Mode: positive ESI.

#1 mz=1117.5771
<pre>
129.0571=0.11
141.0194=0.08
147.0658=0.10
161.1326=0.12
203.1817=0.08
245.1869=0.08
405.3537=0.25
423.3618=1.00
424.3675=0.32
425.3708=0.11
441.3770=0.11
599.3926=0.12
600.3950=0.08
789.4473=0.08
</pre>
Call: Unassigned. Elutes at 5.5 min.

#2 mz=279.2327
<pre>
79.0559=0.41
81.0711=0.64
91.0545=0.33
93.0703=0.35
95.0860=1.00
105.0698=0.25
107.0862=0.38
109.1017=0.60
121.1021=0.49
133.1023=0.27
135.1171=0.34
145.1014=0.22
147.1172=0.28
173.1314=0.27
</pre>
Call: The ion is C18H31O2+. Confidence 1.00. Elutes at 5.5 min.
Annotated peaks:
- 81.0711 C6H9+
- 91.0545 C7H7+
- 93.0703 C7H9+
- 95.0860 C7H11+
- 105.0698 C8H9+
- 107.0862 C8H11+
- 109.1017 C8H13+
- 121.1021 C9H13+
- 133.1023 C10H13+
- 135.1171 C10H15+
- 145.1014 C11H13+
- 147.1172 C11H15+

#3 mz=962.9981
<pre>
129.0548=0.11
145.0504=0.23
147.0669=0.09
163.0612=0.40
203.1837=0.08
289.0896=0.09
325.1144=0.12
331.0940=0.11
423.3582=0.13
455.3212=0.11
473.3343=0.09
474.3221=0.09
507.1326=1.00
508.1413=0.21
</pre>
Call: No confident match or formula. Elutes at 5.3 min.

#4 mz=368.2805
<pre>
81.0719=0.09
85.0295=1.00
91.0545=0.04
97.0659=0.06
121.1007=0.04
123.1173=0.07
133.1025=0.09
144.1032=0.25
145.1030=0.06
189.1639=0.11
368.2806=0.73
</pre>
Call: The ion is C21H38NO4+. Confidence 1.00. Elutes at 5.4 min.
Annotated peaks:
- 85.0295 C4H5O2+
- 91.0545 C7H7+
- 97.0659 C6H9O+
- 123.1173 C9H15+
- 133.1025 C10H13+
- 144.1032 C7H14NO2+
- 145.1030 C11H13+
- 189.1639 C14H21+
- 368.2806 precursor

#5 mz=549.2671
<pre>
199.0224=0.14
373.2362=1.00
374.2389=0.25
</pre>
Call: Ion C27H42NaO10+, likely [M+Na]+ of C27H42O10; structure open. Confidence 0.99. Elutes at 5.6 min.
Annotated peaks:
- 199.0224 C6H8NaO6+
- 373.2362 C21H34NaO4+

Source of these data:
Source: Mus musculus
Acquired on: maXis
Sample: sex: female; treatment: Salmonella infection; method: C18 reverse phase, positive ESI, Bruker maXis Impact; health: healthy; time: day 0; extract: 50% methanol; material: feces
Dataset: SEED - Mouse Fecal Samples
